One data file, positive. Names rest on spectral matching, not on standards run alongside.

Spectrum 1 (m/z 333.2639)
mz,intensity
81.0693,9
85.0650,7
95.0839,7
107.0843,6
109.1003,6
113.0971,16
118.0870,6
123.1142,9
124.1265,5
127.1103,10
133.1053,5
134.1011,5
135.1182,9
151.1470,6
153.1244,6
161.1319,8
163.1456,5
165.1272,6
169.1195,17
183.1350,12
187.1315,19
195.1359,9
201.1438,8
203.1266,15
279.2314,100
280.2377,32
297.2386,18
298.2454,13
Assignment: Ion C18H37O5+, likely [M+H]+ of C18H36O5; structure open. Likely class: Fatty Acyls. Retention time: 4.8 min.
Annotated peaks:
  81.0693 C6H9+
  85.0650 C5H9O+
  107.0843 C8H11+
  109.1003 C8H13+
  127.1103 C8H15O+
  151.1470 C11H19+
  161.1319 C12H17+
  165.1272 C11H17O+
  187.1315 C10H19O3+
  203.1266 C10H19O4+
  279.2314 C18H31O2+ (3 H2O lost)
Candidates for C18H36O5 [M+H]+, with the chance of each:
  10,11,12-trihydroxyoctadecanoic acid, CCCCCCC(O)C(O)C(O)CCCCCCCCC(=O)O, p=0.09
  9,11,12-trihydroxyoctadecanoic acid, CCCCCCC(O)C(O)CC(O)CCCCCCCC(=O)O, p=0.04
  9,10,12-trihydroxyoctadecanoic acid, CCCCCCC(O)CC(O)C(O)CCCCCCCC(=O)O, p=0.04
  Isophloionolic acid, O=C(O)CCCCCCCC(O)C(O)CCCCCCCCO, p=0.03
  none of these, p=0.80

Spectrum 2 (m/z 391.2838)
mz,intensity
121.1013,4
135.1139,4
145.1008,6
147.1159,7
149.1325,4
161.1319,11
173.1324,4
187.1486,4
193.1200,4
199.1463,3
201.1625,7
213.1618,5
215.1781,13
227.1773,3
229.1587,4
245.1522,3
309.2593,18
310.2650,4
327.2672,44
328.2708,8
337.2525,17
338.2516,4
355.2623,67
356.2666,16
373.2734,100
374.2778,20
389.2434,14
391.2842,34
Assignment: Formula C24H38O4, ion [M+H]+. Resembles 12-Ketolithocholic acid (CC(CCC(=O)O)C1CCC2C3CCC4CC(O)CCC4(C)C3CC(=O)C12C) but not peak for peak; possibly an isomer. Retention time: 4.9 min.
Annotated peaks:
  121.1013 C9H13+
  145.1008 C11H13+
  147.1159 C11H15+
  149.1325 C11H17+
  161.1319 C12H17+
  173.1324 C13H17+
  187.1486 C14H19+
  199.1463 C15H19+
  201.1625 C15H21+
  213.1618 C16H21+
  215.1781 C16H23+
  227.1773 C17H23+
  229.1587 C16H21O+
  245.1522 C16H21O2+
  327.2672 C23H35O+ (CH2O2 + H2O lost)
  337.2525 C24H33O+ (3 H2O lost)
  355.2623 C24H35O2+ (2 H2O lost)
  373.2734 C24H37O3+ (H2O lost)
  391.2842 C24H39O4+ (precursor)

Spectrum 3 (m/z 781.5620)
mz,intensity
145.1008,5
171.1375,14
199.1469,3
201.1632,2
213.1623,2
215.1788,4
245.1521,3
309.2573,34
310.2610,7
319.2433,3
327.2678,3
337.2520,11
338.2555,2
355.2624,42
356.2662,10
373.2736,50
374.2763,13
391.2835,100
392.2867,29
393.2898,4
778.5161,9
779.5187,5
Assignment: The ion is C48H77O8+. Likely class: Steroids and steroid derivatives. Retention time: 5.1 min.
Annotated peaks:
  145.1008 C11H13+
  171.1375 C10H19O2+
  215.1788 C16H23+
  309.2573 C23H33+
  337.2520 C24H33O+
  355.2624 C24H35O2+
  373.2736 C24H37O3+
  391.2835 C24H39O4+

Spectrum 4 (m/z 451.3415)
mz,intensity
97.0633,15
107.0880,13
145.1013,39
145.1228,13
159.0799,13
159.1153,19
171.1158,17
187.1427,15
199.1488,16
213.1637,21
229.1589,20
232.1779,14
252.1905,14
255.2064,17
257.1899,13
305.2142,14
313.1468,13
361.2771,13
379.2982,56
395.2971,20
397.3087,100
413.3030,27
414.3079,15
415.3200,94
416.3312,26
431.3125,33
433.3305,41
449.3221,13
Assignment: The ion is C27H47O5+. Likely class: Steroids and steroid derivatives. Retention time: 4.5 min.
Annotated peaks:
  145.1013 C11H13+
  159.0799 C11H11O+
  159.1153 C12H15+
  171.1158 C13H15+
  213.1637 C16H21+
  229.1589 C16H21O+
  379.2982 C27H39O+ (H8O4 lost)
  397.3087 C27H41O2+ (3 H2O lost)
  415.3200 C27H43O3+ (2 H2O lost)
  433.3305 C27H45O4+ (H2O lost)

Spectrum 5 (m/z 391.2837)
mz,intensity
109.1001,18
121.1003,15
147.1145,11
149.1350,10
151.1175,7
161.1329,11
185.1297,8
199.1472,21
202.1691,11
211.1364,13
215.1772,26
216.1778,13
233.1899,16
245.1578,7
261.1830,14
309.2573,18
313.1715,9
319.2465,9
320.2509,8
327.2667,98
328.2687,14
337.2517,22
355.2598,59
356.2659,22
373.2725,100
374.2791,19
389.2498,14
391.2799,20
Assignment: The ion is C24H39O4+. Likely class: Steroids and steroid derivatives. Retention time: 4.8 min.
Annotated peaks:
  109.1001 C8H13+
  121.1003 C9H13+
  199.1472 C15H19+
  215.1772 C16H23+
  233.1899 C16H25O+
  261.1830 C17H25O2+
  309.2573 C23H33+ (CH6O4 lost)
  327.2667 C23H35O+ (CH2O2 + H2O lost)
  337.2517 C24H33O+ (3 H2O lost)
  355.2598 C24H35O2+ (2 H2O lost)
  373.2725 C24H37O3+ (H2O lost)
  374.2791 C24H38O3+•
  391.2799 C24H39O4+ (precursor)

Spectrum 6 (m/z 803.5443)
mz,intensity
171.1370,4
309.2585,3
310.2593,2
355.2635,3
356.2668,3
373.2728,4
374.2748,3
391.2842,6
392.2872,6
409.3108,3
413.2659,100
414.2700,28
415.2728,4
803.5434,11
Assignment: The ion is C48H76NaO8+. Likely class: Steroids and steroid derivatives. Retention time: 5.1 min.
Annotated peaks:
  171.1370 C10H19O2+
  391.2842 C24H39O4+
  803.5434 C48H76NaO8+ (precursor)

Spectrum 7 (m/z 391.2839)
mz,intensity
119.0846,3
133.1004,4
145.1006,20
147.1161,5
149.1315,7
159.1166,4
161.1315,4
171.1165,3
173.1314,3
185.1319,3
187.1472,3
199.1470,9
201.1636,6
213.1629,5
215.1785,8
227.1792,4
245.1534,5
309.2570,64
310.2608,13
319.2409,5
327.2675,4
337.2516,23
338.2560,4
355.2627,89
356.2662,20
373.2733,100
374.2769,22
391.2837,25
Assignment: Neutral formula C24H38O4 ([M+H]+); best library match 12-Ketolithocholic acid, SMILES CC(CCC(=O)O)C1CCC2C3CCC4CC(O)CCC4(C)C3CC(=O)C12C. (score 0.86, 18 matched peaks). Retention time: 5.1 min.
Annotated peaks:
  145.1006 C11H13+
  149.1315 C11H17+
  161.1315 C12H17+
  199.1470 C15H19+
  201.1636 C15H21+
  213.1629 C16H21+
  215.1785 C16H23+
  227.1792 C17H23+
  245.1534 C16H21O2+
  309.2570 C23H33+ (CH6O4 lost)
  319.2409 C24H31+ (H8O4 lost)
  327.2675 C23H35O+ (CH2O2 + H2O lost)
  337.2516 C24H33O+ (3 H2O lost)
  355.2627 C24H35O2+ (2 H2O lost)
  373.2733 C24H37O3+ (H2O lost)
  391.2837 C24H39O4+ (precursor)

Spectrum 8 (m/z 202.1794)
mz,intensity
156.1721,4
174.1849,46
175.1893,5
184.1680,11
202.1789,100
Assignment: Ion C11H24NO2+, likely [M+H]+ of C11H23NO2; structure open. Retention time: 4.4 min.
Annotated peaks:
  174.1849 C10H24NO+ (CO lost)
  184.1680 C11H22NO+ (H2O lost)
  202.1789 C11H24NO2+ (precursor)
Candidates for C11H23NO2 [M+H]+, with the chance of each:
  CCCCCCCCN(C=O)CCO (in silico), p=0.18
  none of these, p=0.82

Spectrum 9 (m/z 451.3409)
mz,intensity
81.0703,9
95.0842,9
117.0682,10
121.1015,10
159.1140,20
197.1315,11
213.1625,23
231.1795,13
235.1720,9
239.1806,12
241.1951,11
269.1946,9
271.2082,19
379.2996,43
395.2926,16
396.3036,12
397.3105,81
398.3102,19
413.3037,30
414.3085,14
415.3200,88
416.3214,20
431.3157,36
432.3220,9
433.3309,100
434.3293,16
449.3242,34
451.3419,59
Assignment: The ion is C27H47O5+. Likely class: Steroids and steroid derivatives. Retention time: 4.5 min.
Annotated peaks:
  81.0703 C6H9+
  95.0842 C7H11+
  121.1015 C9H13+
  197.1315 C15H17+
  213.1625 C16H21+
  241.1951 C18H25+
  379.2996 C27H39O+ (H8O4 lost)
  397.3105 C27H41O2+ (3 H2O lost)
  415.3200 C27H43O3+ (2 H2O lost)
  433.3309 C27H45O4+ (H2O lost)
  451.3419 C27H47O5+ (precursor)

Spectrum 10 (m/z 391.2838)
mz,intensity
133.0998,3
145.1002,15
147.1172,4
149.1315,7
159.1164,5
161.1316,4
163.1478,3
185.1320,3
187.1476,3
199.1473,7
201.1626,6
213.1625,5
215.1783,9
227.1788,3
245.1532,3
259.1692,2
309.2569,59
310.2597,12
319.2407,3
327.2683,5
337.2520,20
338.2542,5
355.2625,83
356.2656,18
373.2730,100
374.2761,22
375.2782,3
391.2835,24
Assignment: Putatively 12-Ketolithocholic acid (C24H38O4, [M+H]+): CC(CCC(=O)O)C1CCC2C3CCC4CC(O)CCC4(C)C3CC(=O)C12C. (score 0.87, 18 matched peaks). Retention time: 5.1 min.
Annotated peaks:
  145.1002 C11H13+
  149.1315 C11H17+
  161.1316 C12H17+
  163.1478 C12H19+
  199.1473 C15H19+
  201.1626 C15H21+
  213.1625 C16H21+
  215.1783 C16H23+
  227.1788 C17H23+
  245.1532 C16H21O2+
  259.1692 C17H23O2+
  309.2569 C23H33+ (CH6O4 lost)
  319.2407 C24H31+ (H8O4 lost)
  327.2683 C23H35O+ (CH2O2 + H2O lost)
  337.2520 C24H33O+ (3 H2O lost)
  355.2625 C24H35O2+ (2 H2O lost)
  373.2730 C24H37O3+ (H2O lost)
  391.2835 C24H39O4+ (precursor)

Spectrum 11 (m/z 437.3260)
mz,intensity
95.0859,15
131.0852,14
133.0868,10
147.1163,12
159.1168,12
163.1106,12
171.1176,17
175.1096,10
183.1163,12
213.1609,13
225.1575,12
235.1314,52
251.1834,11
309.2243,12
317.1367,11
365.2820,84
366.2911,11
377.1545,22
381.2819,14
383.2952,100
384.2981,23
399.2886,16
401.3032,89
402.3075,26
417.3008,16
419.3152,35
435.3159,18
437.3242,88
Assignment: The ion is C26H45O5+. Retention time: 4.3 min.
Annotated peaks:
  95.0859 C7H11+
  131.0852 C10H11+
  147.1163 C11H15+
  159.1168 C12H15+
  163.1106 C11H15O+
  183.1163 C14H15+
  235.1314 C14H19O3+
  251.1834 C12H27O5+
  365.2820 C26H37O+ (H8O4 lost)
  366.2911 C26H38O+•
  383.2952 C26H39O2+ (3 H2O lost)
  401.3032 C26H41O3+ (2 H2O lost)
  419.3152 C26H43O4+ (H2O lost)
  437.3242 C26H45O5+ (precursor)

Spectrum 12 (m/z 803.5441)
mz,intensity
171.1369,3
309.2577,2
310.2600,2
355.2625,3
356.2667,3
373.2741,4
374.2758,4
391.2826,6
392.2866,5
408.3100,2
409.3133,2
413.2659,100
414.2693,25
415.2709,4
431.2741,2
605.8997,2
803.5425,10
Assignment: The ion is C48H76NaO8+. Likely class: Steroids and steroid derivatives. Retention time: 5.1 min.

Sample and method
Sample origin: Homo sapiens
Mass spectrometer: maXis
Study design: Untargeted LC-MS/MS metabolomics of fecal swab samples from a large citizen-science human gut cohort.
Clinical group: healthy
Extract: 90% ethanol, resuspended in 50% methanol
Material: feces
Data set: AmericanGut3K dataset
